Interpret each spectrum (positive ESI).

Spectrum(spectrum=1, precursorCharge="1+", precursorMz=441.1396, energy=50, mzs=[223.0961, 205.0863, 203.0705, 179.0701, 165.0547, 163.0753, 161.0597, 159.1169, 149.0598, 105.0698, 91.0544, 85.0285, 72.0807], intensities=[7, 9, 3, 2, 100, 6, 4, 6, 2, 2, 2, 4, 2], ion=["C12H15O4+", "C12H13O3+", "", "", "C9H9O3+", "C10H11O2+", "C10H9O2+", "C12H15+", "", "", "", "", ""])
Call: Composition C20H25O11+; not identified further. Likely class: Organooxygen compounds.

Spectrum(spectrum=2, precursorCharge="1+", precursorMz=381.1552, energy=25, mzs=[363.1451, 358.9856, 271.1334, 205.0860, 191.1068, 177.1277, 159.1172, 141.0184, 119.0858, 85.0285], intensities=[3, 4, 5, 3, 3, 100, 31, 9, 7, 2], ion=["", "", "C17H19O3+", "", "", "C12H17O+", "C12H15+", "C6H5O4+", "C9H11+", ""])
Call: Composition C19H25O8+; not identified further.

Spectrum(spectrum=3, precursorCharge="1+", precursorMz=83.0603, energy=30, mzs=[83.0603, 74.0965, 74.0601, 73.0649, 56.0499], intensities=[100, 15, 4, 2, 82], ion=["C4H7N2+ precursor", "", "", "", "C3H6N+ loss of HCN"])
Call: Ion C4H7N2+, likely [M+H]+ of C4H6N2; structure open.
Candidates for C4H6N2 [M+H]+, with the chance of each: Fomepizole, Cc1cn[nH]c1, p=0.44; 4-methylimidazole, Cc1cnc[nH]1, p=0.04; other, p=0.52

Spectrum(spectrum=4, precursorCharge="1+", precursorMz=441.1396, energy=50, mzs=[356.2561, 223.0967, 207.1024, 205.0860, 165.0547, 163.0754, 161.0602, 159.1167, 149.0595, 141.0185, 95.0129, 91.0542, 85.0285, 72.0808], intensities=[3, 8, 2, 11, 100, 5, 4, 3, 3, 3, 4, 3, 5, 3], ion=["", "C12H15O4+", "", "C12H13O3+", "C9H9O3+", "C10H11O2+", "", "", "", "", "", "", "C4H5O2+", ""])
Call: Composition C20H25O11+; not identified further. Likely class: Organooxygen compounds.

Spectrum(spectrum=5, precursorCharge="1+", precursorMz=91.0544, energy=20, mzs=[91.0544, 86.0182, 77.0130, 72.0809, 65.0387, 61.0398, 56.9649], intensities=[100, 4, 2, 1, 12, 1, 2], ion=["C7H7+ precursor", "", "", "", "C5H5+ loss of C2H2", "", ""])
Call: Composition C7H7+; not identified further.

Spectrum(spectrum=6, precursorCharge="1+", precursorMz=282.2219, energy=30, mzs=[282.2218, 211.1357, 210.1279, 134.0966], intensities=[100, 3, 1, 4], ion=["C20H28N+ precursor", "C15H17N+•", "C15H16N+ loss of C5H12", "C9H12N+"])
Call: Composition C20H28N+; not identified further.

Spectrum(spectrum=7, precursorCharge="1+", precursorMz=443.1548, energy=60, mzs=[267.0969, 207.1014, 203.1064, 189.0907, 165.0547, 159.1169, 153.0547, 147.0439, 121.0648, 117.0698, 105.0698, 91.0542, 85.0283, 55.0542], intensities=[9, 16, 8, 14, 100, 13, 22, 8, 10, 9, 9, 12, 9, 13], ion=["", "C12H15O3+", "C13H15O2+", "C12H13O2+", "C9H9O3+", "C12H15+", "C8H9O3+", "C9H7O2+", "C8H9O+", "C9H9+", "C8H9+", "C7H7+", "C4H5O2+", "C4H7+"])
Call: Ion C20H27O11+, likely [M+H]+ of C20H26O11; structure open.

Spectrum(spectrum=8, precursorCharge="1+", precursorMz=478.1923, energy=40, mzs=[267.1223, 249.1122, 231.1017, 221.1172, 211.0604, 207.1018, 205.1215, 203.1067, 189.0910, 178.2268, 165.0546, 153.0544, 149.0962, 101.0233], intensities=[30, 54, 25, 15, 26, 100, 6, 33, 9, 15, 9, 7, 22, 7], ion=["C14H19O5+", "C14H17O4+", "C14H15O3+", "C13H17O3+", "C10H11O5+", "C12H15O3+", "", "C13H15O2+", "C12H13O2+", "", "C9H9O3+", "C8H9O3+", "C10H13O+", "C4H5O3+"])
Call: Ion C20H32NO12+, likely [M+NH4]+ of C20H28O12; structure open.

Spectrum(spectrum=9, precursorCharge="1+", precursorMz=441.1396, energy=40, mzs=[345.0055, 323.0769, 305.0666, 263.0724, 223.0965, 205.0860, 197.2086, 179.0710, 165.0547, 163.0754, 161.0599, 141.0183, 119.0493, 85.0285], intensities=[3, 7, 7, 3, 47, 19, 2, 3, 100, 7, 4, 3, 3, 5], ion=["", "C15H15O8+", "C15H13O7+", "", "C12H15O4+", "C12H13O3+", "", "", "C9H9O3+", "C10H11O2+", "C10H9O2+", "", "", "C4H5O2+"])
Call: Composition C20H25O11+; not identified further. Likely class: Organooxygen compounds.

Spectrum(spectrum=10, precursorCharge="1+", precursorMz=443.1550, energy=60, mzs=[207.1015, 203.1066, 189.0911, 178.2249, 171.0806, 165.0546, 153.0547, 149.0597, 147.0440, 121.0646, 105.0699, 95.0126, 91.0543, 85.0284], intensities=[17, 8, 12, 8, 9, 100, 25, 8, 8, 9, 8, 10, 8, 9], ion=["C12H15O3+", "C13H15O2+", "C12H13O2+", "", "C12H11O+", "C9H9O3+", "C8H9O3+", "C9H9O2+", "C9H7O2+", "C8H9O+", "C8H9+", "C5H3O2+", "C7H7+", "C4H5O2+"])
Call: Ion C20H27O11+, likely [M+H]+ of C20H26O11; structure open.

Spectrum(spectrum=11, precursorCharge="1+", precursorMz=443.1555, energy=50, mzs=[267.0974, 245.1169, 207.1017, 203.1067, 194.9766, 193.0497, 189.0913, 165.0547, 159.1165, 153.0547, 152.9662, 141.0184, 95.0128, 85.0284], intensities=[28, 9, 57, 30, 11, 11, 29, 100, 20, 20, 9, 10, 9, 15], ion=["", "C15H17O3+", "C12H15O3+", "C13H15O2+", "C4H3O9+", "C10H9O4+", "C12H13O2+", "C9H9O3+", "C12H15+", "C8H9O3+", "C2HO8+", "C6H5O4+", "C5H3O2+", "C4H5O2+"])
Call: Ion C20H27O11+, likely [M+H]+ of C20H26O11; structure open.
Candidates for C20H26O11 [M+H]+, with the chance of each: COc1c(CC=C(C)C)c(O)cc(O)c1CC(=O)OC1OC(C(=O)O)C(O)C(O)C1O, p=0.42; COc1c(CC(=O)O)c(O)cc(OC2OC(C(=O)O)C(O)C(O)C2O)c1CC=C(C)C (in silico), p=0.03; other, p=0.55

Spectrum(spectrum=12, precursorCharge="1+", precursorMz=286.2013, energy=40, mzs=[252.9103, 230.0048, 216.8900, 191.9264, 178.2292, 163.0278, 97.1012, 93.0698, 85.0285, 84.9595, 69.0699, 60.0807, 56.9648, 55.0542], intensities=[6, 4, 6, 4, 5, 4, 14, 3, 100, 9, 4, 4, 3, 5], ion=["", "", "", "", "", "", "C7H13+", "", "C4H5O2+", "", "", "C3H10N+", "", "C4H7+"])
Call: Composition C15H28NO4+; not identified further. Likely class: Fatty Acyls.

Spectrum(spectrum=13, precursorCharge="1+", precursorMz=285.1336, energy=20, mzs=[267.1745, 267.1223, 249.1125, 239.1794, 239.0588, 225.0200, 223.1328, 221.1171, 211.0599, 207.1016, 205.1222, 203.1067, 167.0701, 89.0597], intensities=[87, 58, 81, 29, 27, 29, 48, 40, 32, 100, 29, 32, 36, 34], ion=["", "C14H19O5+ loss of H2O", "C14H17O4+ loss of 2 H2O", "", "", "", "C13H19O3+ loss of CH2O3", "C13H17O3+ loss of CH2O2 + H2O", "C10H11O5+ loss of C4H10O", "C12H15O3+ loss of C2H6O3", "C13H17O2+ loss of CH4O4", "C13H15O2+ loss of CH6O4", "C9H11O3+", "C4H9O2+"])
Call: Ion C14H21O6+, likely [M+H]+ of C14H20O6; structure open.

Spectrum(spectrum=14, precursorCharge="1+", precursorMz=385.1474, energy=15, mzs=[385.1473, 325.0961, 297.1013, 281.1061, 269.1062, 227.0958, 209.1152, 199.0217], intensities=[29, 3, 4, 3, 2, 3, 100, 3], ion=["C16H26NaO9+ precursor", "", "", "", "", "", "C10H18NaO3+", ""])
Call: Ion C16H26NaO9+, likely [M+Na]+ of C16H26O9; structure open.

Spectrum(spectrum=15, precursorCharge="1+", precursorMz=478.1917, energy=30, mzs=[396.2070, 354.4146, 302.1395, 302.0421, 285.1335, 267.1227, 249.1121, 231.1490, 231.1019, 221.1168, 211.0599, 207.1015, 203.1066, 149.0957], intensities=[4, 4, 5, 4, 7, 100, 86, 5, 10, 7, 10, 24, 5, 13], ion=["", "", "C17H20NO4+", "", "C14H21O6+", "C14H19O5+", "C14H17O4+", "", "C14H15O3+", "C13H17O3+", "C10H11O5+", "C12H15O3+", "C13H15O2+", "C10H13O+"])
Call: Ion C20H32NO12+, likely [M+NH4]+ of C20H28O12; structure open.

Spectrum(spectrum=16, precursorCharge="1+", precursorMz=381.1551, energy=40, mzs=[373.9451, 250.3026, 191.1074, 177.1278, 173.0600, 159.1173, 145.1010, 145.0648, 141.0188, 119.0858, 117.0699, 95.0856, 85.0286, 81.0700], intensities=[5, 6, 6, 72, 9, 100, 7, 6, 22, 42, 13, 6, 12, 5], ion=["", "", "C12H15O2+", "C12H17O+", "C11H9O2+", "C12H15+", "C11H13+", "C10H9O+", "C6H5O4+", "C9H11+", "C9H9+", "C7H11+", "C4H5O2+", "C6H9+"])
Call: Composition C19H25O8+; not identified further.

Spectrum(spectrum=17, precursorCharge="1+", precursorMz=286.2017, energy=50, mzs=[230.0052, 199.0750, 191.0151, 163.0277, 144.1020, 119.0852, 117.0700, 107.0857, 97.1011, 85.0286, 84.9599, 81.0698, 56.9648, 55.0542], intensities=[8, 4, 3, 4, 4, 4, 15, 4, 5, 100, 12, 4, 10, 9], ion=["", "", "", "", "", "", "C9H9+", "C8H11+", "C7H13+", "C4H5O2+", "", "C6H9+", "", "C4H7+"])
Call: Composition C15H28NO4+; not identified further. Likely class: Fatty Acyls.

Spectrum(spectrum=18, precursorCharge="1+", precursorMz=286.2018, energy=20, mzs=[286.2019, 280.9052, 263.0368, 263.0219, 262.8939, 245.0278, 245.0125, 227.1280, 222.8987, 221.9975, 201.0365, 191.0157, 97.1011, 85.0286], intensities=[100, 12, 48, 7, 7, 7, 12, 38, 9, 7, 8, 28, 14, 54], ion=["C15H28NO4+ precursor", "", "", "", "", "", "", "C12H19O4+ loss of C3H9N", "", "", "", "", "C7H13+", "C4H5O2+"])
Call: Level 3: CAR 8:1 | C15H27NO4 | [M+H]+.

Spectrum(spectrum=19, precursorCharge="1+", precursorMz=286.2014, energy=20, mzs=[286.2014, 280.9051, 268.1775, 263.0594, 262.8931, 245.0128, 244.8860, 240.9102, 227.1276, 143.1065, 125.0960, 97.1012, 85.0285, 60.0807], intensities=[100, 7, 4, 2, 2, 4, 4, 3, 44, 4, 4, 13, 49, 6], ion=["C15H28NO4+ precursor", "", "", "", "", "", "", "", "C12H19O4+ loss of C3H9N", "C8H15O2+", "C8H13O+", "C7H13+", "C4H5O2+", "C3H10N+"])
Call: Lipid: CAR 8:1 (C15H27NO4, [M+H]+). Double-bond position and branching are not determined.

Spectrum(spectrum=20, precursorCharge="1+", precursorMz=449.1427, energy=40, mzs=[449.1419, 309.1182, 291.1071, 273.1101, 273.0765, 245.0697, 227.0585, 209.0476, 199.0214, 197.0474, 181.0110, 163.0752, 163.0003, 159.1167], intensities=[7, 4, 6, 100, 9, 4, 5, 4, 13, 4, 4, 3, 4, 3], ion=["C20H26NaO10+ precursor", "", "C12H19O8+", "C14H18NaO4+", "C15H13O5+", "", "", "", "C6H8NaO6+", "", "C6H6NaO5+", "", "C6H4NaO4+", ""])
Call: Composition C20H26NaO10+; not identified further. Another ion of the same compound would help confirm this.

Spectrum(spectrum=21, precursorCharge="1+", precursorMz=441.1395, energy=50, mzs=[323.0774, 305.0666, 283.0839, 223.0967, 205.0856, 165.0547, 163.0756, 161.0599, 149.0597, 95.0127, 85.0283], intensities=[3, 3, 2, 8, 8, 100, 5, 4, 3, 3, 5], ion=["", "", "", "C12H15O4+", "C12H13O3+", "C9H9O3+", "C10H11O2+", "", "", "", "C4H5O2+"])
Call: Composition C20H25O11+; not identified further. Likely class: Organooxygen compounds.

Spectrum(spectrum=22, precursorCharge="1+", precursorMz=315.1958, energy=15, mzs=[315.1956, 309.9006, 297.1855, 297.1516, 291.0540, 273.1111, 269.1904, 269.0937, 251.8990, 249.1119, 232.9273, 195.0286, 187.1120, 173.0960], intensities=[100, 2, 3, 2, 2, 3, 4, 2, 3, 2, 2, 2, 16, 6], ion=["C20H27O3+ precursor", "", "C20H25O2+ loss of H2O", "", "", "", "C19H25O+ loss of CH2O2", "", "", "", "", "", "C13H15O+", "C12H13O+"])
Call: Composition C20H27O3+; not identified further.
Candidates for C20H26O3 [M+H]+, with the chance of each: CCc1c(C)ccc2c1C(=O)CC1C(C)(C(=O)O)CCCC21C, p=0.15; CC(C)c1ccc2c(c1)C(=O)CC1C(C)(C(=O)O)CCCC21C, p=0.14; other, p=0.71

Spectrum(spectrum=23, precursorCharge="1+", precursorMz=425.1448, energy=60, mzs=[361.1679, 207.1015, 189.0907, 165.0547, 161.0959, 153.0543, 151.0390, 149.0597, 147.0438, 91.0542, 85.0285, 56.9649, 55.0542, 55.0178], intensities=[13, 15, 20, 100, 15, 33, 13, 20, 22, 15, 29, 40, 15, 13], ion=["", "C12H15O3+", "C12H13O2+", "C9H9O3+", "C11H13O+", "C8H9O3+", "C8H7O3+", "C9H9O2+", "C9H7O2+", "C7H7+", "C4H5O2+", "", "C4H7+", "C3H3O+"])
Call: Composition C20H25O10+; not identified further.

Spectrum(spectrum=24, precursorCharge="1+", precursorMz=478.1924, energy=50, mzs=[328.6549, 267.1224, 249.1117, 231.1011, 221.1169, 211.0598, 207.1016, 203.1070, 193.0497, 189.0908, 165.0545, 153.0545, 149.0961, 101.0232], intensities=[6, 6, 7, 11, 14, 19, 100, 30, 11, 17, 35, 17, 29, 11], ion=["", "C14H19O5+", "C14H17O4+", "C14H15O3+", "C13H17O3+", "C10H11O5+", "C12H15O3+", "C13H15O2+", "C10H9O4+", "C12H13O2+", "C9H9O3+", "C8H9O3+", "C10H13O+", "C4H5O3+"])
Call: Ion C20H32NO12+, likely [M+NH4]+ of C20H28O12; structure open.

Spectrum(spectrum=25, precursorCharge="1+", precursorMz=292.1186, energy=40, mzs=[269.1069, 213.9200, 203.0707, 197.8871, 194.9115, 188.0472, 175.0759, 171.0441, 161.0601, 160.0522, 143.0493, 115.0544, 84.9601, 56.9649], intensities=[9, 7, 100, 10, 13, 9, 17, 16, 7, 17, 20, 18, 27, 8], ion=["", "", "C12H11O3+ loss of C3H7NO2", "", "", "", "C11H11O2+", "C11H7O2+", "C10H9O2+", "C10H8O2+•", "C10H7O+", "C9H7+", "", ""])
Call: Composition C15H18NO5+; not identified further.

Spectrum(spectrum=26, precursorCharge="1+", precursorMz=441.1394, energy=40, mzs=[395.6607, 323.0760, 305.0667, 282.7843, 265.1634, 223.0965, 219.1028, 205.0859, 165.0547, 163.0755, 141.0180, 102.9655, 85.0284, 72.0808], intensities=[3, 7, 7, 3, 5, 54, 4, 24, 100, 4, 5, 3, 5, 6], ion=["", "C15H15O8+", "C15H13O7+", "", "", "C12H15O4+", "", "C12H13O3+", "C9H9O3+", "C10H11O2+", "C6H5O4+", "", "C4H5O2+", ""])
Call: Composition C20H25O11+; not identified further. Likely class: Organooxygen compounds.

Spectrum(spectrum=27, precursorCharge="1+", precursorMz=819.3060, energy=20, mzs=[610.6987, 607.8310, 548.8204, 494.3034, 467.2276, 421.1471, 361.1134, 334.0963, 318.7153, 286.1754, 247.0030, 245.1151, 185.0110, 132.9361], intensities=[3, 3, 3, 3, 5, 100, 7, 3, 3, 3, 3, 39, 3, 3], ion=["", "", "", "", "C24H35O9+", "C19H26NaO9+", "C15H21O10+", "", "", "", "", "C13H18NaO3+", "", ""])
Call: Ion C38H52NaO18+, likely [2M+Na]+ of C19H26O9; structure open. Another ion of the same compound would help confirm this.

Spectrum(spectrum=28, precursorCharge="1+", precursorMz=476.1770, energy=30, mzs=[423.1286, 300.1572, 283.1178, 265.1073, 223.0967, 221.0922, 205.0861, 165.0549, 133.0861, 89.0600], intensities=[3, 87, 38, 100, 79, 4, 3, 6, 5, 8], ion=["", "C15H24O6+•", "C14H19O6+", "C14H17O5+", "C12H15O4+", "", "", "C9H9O3+", "C6H13O3+", "C4H9O2+"])
Call: Ion C20H30NO12+, likely [M+NH4]+ of C20H26O12; structure open.

Spectrum(spectrum=29, precursorCharge="1+", precursorMz=286.2012, energy=50, mzs=[252.9106, 216.8911, 163.0274, 119.0015, 102.9702, 97.1013, 85.0285, 84.9596, 81.0697, 69.0699, 67.0541, 60.0807, 56.9647, 55.0543], intensities=[3, 3, 3, 3, 3, 9, 100, 6, 3, 3, 2, 5, 3, 8], ion=["", "", "", "", "", "C7H13+", "C4H5O2+", "", "", "", "", "C3H10N+", "", "C4H7+"])
Call: Composition C15H28NO4+; not identified further. Likely class: Fatty Acyls.

Spectrum(spectrum=30, precursorCharge="1+", precursorMz=819.3051, energy=20, mzs=[421.1473, 403.1361, 377.0903, 361.1133, 323.1794, 245.1146, 217.1048], intensities=[100, 4, 2, 10, 2, 3, 2], ion=["C19H26NaO9+", "C19H24NaO8+", "", "C15H21O10+", "", "", ""])
Call: Ion C38H52NaO18+, likely [2M+Na]+ of C19H26O9; structure open. Another ion of the same compound would help confirm this.

Spectrum(spectrum=31, precursorCharge="1+", precursorMz=441.1390, energy=40, mzs=[323.0770, 305.0657, 283.0850, 265.1072, 223.0963, 205.0859, 165.0547, 163.0753, 161.0596, 159.1169, 149.0597, 141.0184, 85.0284, 72.0808], intensities=[6, 8, 5, 4, 55, 28, 100, 7, 6, 9, 4, 4, 8, 6], ion=["C15H15O8+", "C15H13O7+", "", "", "C12H15O4+", "C12H13O3+", "C9H9O3+", "C10H11O2+", "C10H9O2+", "C12H15+", "", "", "C4H5O2+", ""])
Call: Composition C20H25O11+; not identified further. Likely class: Organooxygen compounds.

Spectrum(spectrum=32, precursorCharge="1+", precursorMz=286.2016, energy=40, mzs=[252.9098, 241.0858, 234.8993, 216.8899, 199.0754, 191.0156, 178.2262, 163.0275, 117.0698, 97.1011, 85.0286, 84.9597, 56.9648, 55.0542], intensities=[10, 6, 5, 10, 9, 14, 12, 5, 12, 10, 100, 7, 7, 7], ion=["", "", "", "", "", "", "", "", "C9H9+", "C7H13+", "C4H5O2+", "", "", "C4H7+"])
Call: Composition C15H28NO4+; not identified further. Likely class: Fatty Acyls.

Spectrum(spectrum=33, precursorCharge="1+", precursorMz=91.0544, energy=25, mzs=[91.0544, 86.0183, 77.0130, 65.0388, 63.0231, 61.0399, 56.9650], intensities=[100, 8, 2, 26, 1, 1, 5], ion=["C7H7+ precursor", "", "", "C5H5+ loss of C2H2", "", "", ""])
Call: Composition C7H7+; not identified further.

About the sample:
Species named by the depositors: Homo sapiens
Data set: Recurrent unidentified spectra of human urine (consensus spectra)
